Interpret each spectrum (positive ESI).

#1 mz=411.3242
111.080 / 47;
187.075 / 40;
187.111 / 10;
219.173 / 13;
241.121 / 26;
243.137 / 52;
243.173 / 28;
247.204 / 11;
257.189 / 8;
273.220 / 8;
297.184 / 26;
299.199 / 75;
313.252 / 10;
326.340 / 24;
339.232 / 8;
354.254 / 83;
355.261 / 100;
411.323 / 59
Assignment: Peaks explained: 355.261 C24H35O2+, 299.199 C20H27O2+, 243.137 C16H19O2+, 111.080 C7H11O+. C28H43O2+; most likely C28H42O2 as [M+H]+. No structure assigned. tR 29.9 min.
Ranked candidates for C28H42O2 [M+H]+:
  2,6-ditert-butyl-4-(3,5-ditert-butyl-4-hydroxyphenyl)phenol, CC(C)(C)c1cc(-c2cc(C(C)(C)C)c(O)c(C(C)(C)C)c2)cc(C(C)(C)C)c1O: 23%
  CC(C)(C)C1=CC(C(C)(C)C)C=C(C2=CC(C(C)(C)C)C=C(C(C)(C)C)C2=O)C1=O: 7%
  none of these: 70%

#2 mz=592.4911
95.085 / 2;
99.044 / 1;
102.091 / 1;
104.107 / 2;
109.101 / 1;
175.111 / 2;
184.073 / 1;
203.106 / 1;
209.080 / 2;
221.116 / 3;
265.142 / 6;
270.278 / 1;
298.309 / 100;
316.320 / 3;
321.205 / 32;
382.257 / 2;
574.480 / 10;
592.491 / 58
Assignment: Assigned ions: 574.480 C36H64NO4+, 321.205 C19H29O4+, 298.309 C19H40NO+, 265.142 C15H21O4+. C36H66NO5+ fits the precursor and fragments; [M+H]+ of C36H65NO5. Structure not assigned. tR 30.2 min.

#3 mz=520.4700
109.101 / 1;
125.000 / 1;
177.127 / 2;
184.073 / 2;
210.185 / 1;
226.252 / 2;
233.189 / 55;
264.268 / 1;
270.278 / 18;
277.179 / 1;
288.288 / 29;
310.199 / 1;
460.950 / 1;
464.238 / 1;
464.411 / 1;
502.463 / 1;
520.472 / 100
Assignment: Fragments: 288.288 C17H38NO2+, 270.278 C17H36NO+, 233.189 C16H25O+. Formula C33H61NO3 ([M+H]+), rings plus double bonds: 4. No structure assigned. tR 30.6 min.

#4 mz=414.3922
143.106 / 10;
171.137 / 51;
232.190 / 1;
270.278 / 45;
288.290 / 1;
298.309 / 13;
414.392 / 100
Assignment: Main product ions: 298.309 C19H40NO+, 270.278 C17H36NO+, 171.137 C10H19O2+, 143.106 C8H15O2+. Ion formula C25H52NO3+; adduct and structure open. tR 30.8 min.

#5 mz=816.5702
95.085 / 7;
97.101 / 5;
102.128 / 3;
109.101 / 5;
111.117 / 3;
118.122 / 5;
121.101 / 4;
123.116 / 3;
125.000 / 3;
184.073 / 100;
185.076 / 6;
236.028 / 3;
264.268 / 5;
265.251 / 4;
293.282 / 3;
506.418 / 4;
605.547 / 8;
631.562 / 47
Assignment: Assigned ions: 631.562 C41H75O4+, 605.547 C39H73O4+, 95.085 C7H11+. PS 38:2, C44H82NO10P, [M+H]+; phosphatidylserine by its class-specific fragments. Only the total of carbons and double bonds is known. tR 31.5 min.

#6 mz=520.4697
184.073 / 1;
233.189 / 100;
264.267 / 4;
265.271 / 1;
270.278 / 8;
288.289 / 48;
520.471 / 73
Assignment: Fragments: 288.289 C17H38NO2+, 233.189 C16H25O+. Ion C33H62NO3+; neutral C33H61NO3, RDBE 4; structure open. tR 32.0 min.

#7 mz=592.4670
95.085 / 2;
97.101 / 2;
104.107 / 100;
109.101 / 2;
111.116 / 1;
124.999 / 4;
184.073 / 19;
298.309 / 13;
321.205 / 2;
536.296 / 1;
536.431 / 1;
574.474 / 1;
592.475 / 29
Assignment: Assigned ions: 298.309 C19H40NO+, 184.073 C5H15NO4P+, 104.107 C5H14NO+. [M+H]+ of LPC O-24:1, C32H66NO6P. tR 32.4 min.

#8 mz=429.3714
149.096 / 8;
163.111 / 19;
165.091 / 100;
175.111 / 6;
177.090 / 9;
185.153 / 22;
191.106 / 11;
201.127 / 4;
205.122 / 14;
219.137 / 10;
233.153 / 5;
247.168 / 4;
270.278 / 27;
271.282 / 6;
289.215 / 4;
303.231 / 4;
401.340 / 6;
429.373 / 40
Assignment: Fragment formulas: 185.153 C11H21O2+, 165.091 C10H13O2+, 163.111 C11H15O+. Ion formula C29H49O2+; adduct and structure open. Likely class: Prenol lipids. tR 32.6 min.

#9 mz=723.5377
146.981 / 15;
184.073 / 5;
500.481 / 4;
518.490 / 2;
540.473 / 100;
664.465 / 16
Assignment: Fragment formulas: 664.465 C36H68NNaO6P+, 540.473 C34H63NNaO2+. [M+Na]+ of SM 34:2;O2, C39H77N2O6P. tR 32.9 min.

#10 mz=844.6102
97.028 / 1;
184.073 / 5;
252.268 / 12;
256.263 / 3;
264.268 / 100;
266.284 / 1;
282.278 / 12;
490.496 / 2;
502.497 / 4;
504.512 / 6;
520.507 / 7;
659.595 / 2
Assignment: Fragments: 282.278 C18H36NO+, 264.268 C18H34N+, 252.268 C17H34N+. C46H86NO12+; most likely C46H87NO13 as [M+H-H2O]+. No structure assigned. Likely class: Sphingolipids. tR 33.6 min.

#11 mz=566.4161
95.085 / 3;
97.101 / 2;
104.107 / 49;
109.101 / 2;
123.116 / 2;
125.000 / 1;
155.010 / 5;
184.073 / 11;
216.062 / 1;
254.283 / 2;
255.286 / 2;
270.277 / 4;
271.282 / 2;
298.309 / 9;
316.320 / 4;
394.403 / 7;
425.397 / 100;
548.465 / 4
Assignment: Main product ions: 425.397 C27H53O3+, 184.073 C5H15NO4P+, 104.107 C5H14NO+. Ion formula C29H61NO7P+; adduct and structure open. Likely class: Glycerophospholipids. tR 34.1 min.

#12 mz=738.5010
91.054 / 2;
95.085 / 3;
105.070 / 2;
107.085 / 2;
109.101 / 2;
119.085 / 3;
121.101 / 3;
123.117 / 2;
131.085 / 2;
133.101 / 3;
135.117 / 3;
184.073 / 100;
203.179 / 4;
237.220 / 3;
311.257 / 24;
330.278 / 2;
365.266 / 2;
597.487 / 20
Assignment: Main product ions: 597.487 C39H65O4+, 311.257 C19H35O3+, 184.073 C5H15NO4P+. Ion formula C41H73NO8P+; adduct and structure open. Likely class: Glycerophospholipids. tR 34.8 min.

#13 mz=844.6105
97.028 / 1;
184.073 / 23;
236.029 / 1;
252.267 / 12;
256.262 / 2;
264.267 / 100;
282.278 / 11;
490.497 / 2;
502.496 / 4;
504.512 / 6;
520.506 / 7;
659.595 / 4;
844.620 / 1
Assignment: Peaks explained: 282.278 C18H36NO+, 264.267 C18H34N+, 252.267 C17H34N+. C46H86NO12+; most likely C46H87NO13 as [M+H-H2O]+. No structure assigned. Likely class: Sphingolipids. tR 36.5 min.

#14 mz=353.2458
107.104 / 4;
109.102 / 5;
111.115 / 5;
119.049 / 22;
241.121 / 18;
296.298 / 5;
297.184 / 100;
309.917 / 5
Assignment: Fragments: 297.184 C20H25O2+, 241.121 C16H17O2+, 119.049 C8H7O+, 109.102 C8H13+. Ion formula C24H33O2+; adduct and structure open. tR 36.6 min.

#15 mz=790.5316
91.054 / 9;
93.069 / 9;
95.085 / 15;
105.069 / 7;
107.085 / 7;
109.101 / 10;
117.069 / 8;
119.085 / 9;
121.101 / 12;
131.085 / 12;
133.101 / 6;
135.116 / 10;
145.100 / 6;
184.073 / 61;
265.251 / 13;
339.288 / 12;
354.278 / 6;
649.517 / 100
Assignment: Fragments: 184.073 C5H15NO4P+, 95.085 C7H11+. Ion formula C45H77NO8P+; adduct and structure open. Likely class: Glycerophospholipids. tR 38.8 min.

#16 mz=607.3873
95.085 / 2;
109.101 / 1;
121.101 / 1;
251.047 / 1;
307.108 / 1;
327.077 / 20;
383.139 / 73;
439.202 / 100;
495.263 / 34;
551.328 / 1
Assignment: C38H56O4P+; most likely C38H55O4P as [M+H]+. No structure assigned. Likely class: Organic phosphoric acids and derivatives. tR 38.8 min.
Ranked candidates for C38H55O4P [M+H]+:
  CC(C)(C)c1ccc(OP(=O)(Oc2ccc(C(C)(C)C)cc2C(C)(C)C)Oc2ccc(C(C)(C)C)cc2C(C)(C)C)cc1 (in silico): 16%
  (2-tert-butylphenyl) bis(2,4-ditert-butylphenyl) phosphate, CC(C)(C)c1ccc(OP(=O)(Oc2ccccc2C(C)(C)C)Oc2ccc(C(C)(C)C)cc2C(C)(C)C)c(C(C)(C)C)c1: 5%
  none of these: 79%

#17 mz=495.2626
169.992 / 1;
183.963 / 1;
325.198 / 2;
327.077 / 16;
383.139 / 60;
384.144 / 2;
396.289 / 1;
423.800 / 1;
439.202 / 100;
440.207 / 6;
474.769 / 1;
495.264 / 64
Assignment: Assigned ions: 439.202 C26H32O4P+, 383.139 C22H24O4P+, 327.077 C18H16O4P+. C30H40O4P+; most likely C30H39O4P as [M+H]+. No structure assigned. Likely class: Organic phosphoric acids and derivatives. tR 47.3 min.
Ranked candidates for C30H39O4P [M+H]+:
  tris(4-tert-butylphenyl) phosphate, CC(C)(C)c1ccc(OP(=O)(Oc2ccc(C(C)(C)C)cc2)Oc2ccc(C(C)(C)C)cc2)cc1: 50%
  Tris(tert-butylphenyl) phosphate, CC(C)(C)c1ccccc1OP(=O)(Oc1ccccc1C(C)(C)C)Oc1ccccc1C(C)(C)C: 9%
  tris[4-(2-methylpropyl)phenyl] phosphate, CC(C)Cc1ccc(OP(=O)(Oc2ccc(CC(C)C)cc2)Oc2ccc(CC(C)C)cc2)cc1: 6%
  none of these: 35%

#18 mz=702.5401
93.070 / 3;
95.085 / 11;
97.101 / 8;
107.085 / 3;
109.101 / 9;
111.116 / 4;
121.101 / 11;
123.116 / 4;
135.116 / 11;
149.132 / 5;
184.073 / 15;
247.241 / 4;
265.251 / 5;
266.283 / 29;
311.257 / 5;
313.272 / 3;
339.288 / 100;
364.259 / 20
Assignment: Peaks explained: 364.259 C18H39NO4P+, 339.288 C21H39O3+, 266.283 C18H36N+, 184.073 C5H15NO4P+. C39H77NO7P+; most likely C39H76NO7P as [M+H]+. No structure assigned. Likely class: Glycerophospholipids. tR 51.1 min.

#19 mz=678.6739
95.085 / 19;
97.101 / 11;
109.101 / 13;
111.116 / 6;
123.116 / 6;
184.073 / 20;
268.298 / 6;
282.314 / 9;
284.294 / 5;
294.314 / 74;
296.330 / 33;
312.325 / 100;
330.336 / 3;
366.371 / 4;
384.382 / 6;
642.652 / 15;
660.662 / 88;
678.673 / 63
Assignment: Assigned ions: 660.662 C44H86NO2+, 642.652 C44H84NO+, 312.325 C20H42NO+, 296.330 C20H42N+, 294.314 C20H40N+, 95.085 C7H11+. C44H88NO3+; most likely C44H87NO3 as [M+H]+. No structure assigned. Likely class: Sphingolipids. tR 61.3 min.

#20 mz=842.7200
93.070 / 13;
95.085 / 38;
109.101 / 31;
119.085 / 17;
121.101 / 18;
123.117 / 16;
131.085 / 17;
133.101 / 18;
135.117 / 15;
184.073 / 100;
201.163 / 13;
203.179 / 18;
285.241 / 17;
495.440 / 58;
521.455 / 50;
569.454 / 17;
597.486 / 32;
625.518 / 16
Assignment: Peaks explained: 521.455 C33H61O4+, 495.440 C31H59O4+. [M+NH4]+ of TG 50:5, C53H92O6 (rule-based lipid annotation). Sum composition; the individual chains are not resolved. tR 64.3 min.

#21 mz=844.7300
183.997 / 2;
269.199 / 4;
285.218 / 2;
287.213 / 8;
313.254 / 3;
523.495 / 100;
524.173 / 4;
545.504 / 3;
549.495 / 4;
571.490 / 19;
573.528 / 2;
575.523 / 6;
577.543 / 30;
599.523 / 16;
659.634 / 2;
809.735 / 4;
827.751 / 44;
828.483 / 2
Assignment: Ion formula C51H99NNaO6+; adduct and structure open. Another ion of the same compound would help confirm this. tR 65.9 min.

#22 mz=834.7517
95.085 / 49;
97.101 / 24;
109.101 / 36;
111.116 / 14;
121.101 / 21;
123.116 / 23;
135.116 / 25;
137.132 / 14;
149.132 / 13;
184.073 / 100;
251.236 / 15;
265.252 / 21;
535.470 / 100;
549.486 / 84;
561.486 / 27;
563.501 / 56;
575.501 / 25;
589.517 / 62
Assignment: Peaks explained: 589.517 C38H69O4+, 549.486 C35H65O4+, 535.470 C34H63O4+. Level 3: TG 49:2 | C52H96O6 | [M+NH4]+. Sum composition; the individual chains are not resolved. tR 66.7 min.

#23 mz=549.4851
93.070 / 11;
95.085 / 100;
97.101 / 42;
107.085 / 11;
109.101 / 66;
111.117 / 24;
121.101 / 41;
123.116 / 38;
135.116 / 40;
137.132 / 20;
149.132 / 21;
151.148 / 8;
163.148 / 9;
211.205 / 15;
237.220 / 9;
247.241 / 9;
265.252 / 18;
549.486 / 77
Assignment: Assigned ions: 135.116 C10H15+, 123.116 C9H15+, 121.101 C9H13+, 109.101 C8H13+, 97.101 C7H13+, 95.085 C7H11+. Ion formula C35H65O4+; adduct and structure open. Likely class: Glycerolipids. tR 67.4 min.

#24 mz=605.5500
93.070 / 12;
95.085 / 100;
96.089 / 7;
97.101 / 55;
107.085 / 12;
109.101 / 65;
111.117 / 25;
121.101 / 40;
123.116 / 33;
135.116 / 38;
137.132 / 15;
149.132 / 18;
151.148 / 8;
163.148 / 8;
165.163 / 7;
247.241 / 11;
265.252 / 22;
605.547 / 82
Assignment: Assigned ions: 109.101 C8H13+, 95.085 C7H11+. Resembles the [M+H-H2O]+ spectrum of DG 34:1 (m/z 577.5190); the precursor differs by +C2H4. That gives C39H73O4+. Treat the relationship as a lead only. tR 69.2 min.

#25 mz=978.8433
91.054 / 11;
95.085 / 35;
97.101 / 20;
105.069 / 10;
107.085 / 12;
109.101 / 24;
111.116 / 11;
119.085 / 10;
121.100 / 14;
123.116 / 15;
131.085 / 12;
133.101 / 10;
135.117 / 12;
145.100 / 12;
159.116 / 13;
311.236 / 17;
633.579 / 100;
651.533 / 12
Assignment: Fragments: 633.579 C41H77O4+, 311.236 C22H31O+, 123.116 C9H15+, 109.101 C8H13+, 97.101 C7H13+, 95.085 C7H11+. C63H112NO6+; most likely C63H108O6 as [M+NH4]+. No structure assigned. Likely class: Glycerolipids. tR 69.6 min.

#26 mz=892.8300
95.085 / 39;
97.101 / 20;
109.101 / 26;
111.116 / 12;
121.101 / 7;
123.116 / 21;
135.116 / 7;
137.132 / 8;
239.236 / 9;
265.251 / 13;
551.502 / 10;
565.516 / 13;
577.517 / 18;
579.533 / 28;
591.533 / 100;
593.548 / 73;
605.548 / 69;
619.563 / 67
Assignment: Peaks explained: 605.548 C39H73O4+, 593.548 C38H73O4+, 591.533 C38H71O4+. triacylglycerol; TG 53:1; C56H106O6; [M+NH4]+. tR 70.9 min.

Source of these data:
Sample origin: Homo sapiens
Mass spectrometer: LTQ Orbitrap Velos
Preparation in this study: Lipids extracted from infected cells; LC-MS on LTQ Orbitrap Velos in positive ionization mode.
Dose: MOI 5
Treatment: mock infection
Time: 12 h post-infection
Material: cells
Strain: 2B4
Method: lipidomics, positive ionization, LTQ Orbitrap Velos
Data set: Lipidomics charactarization of SARS infected 2B4 cells positive ionization
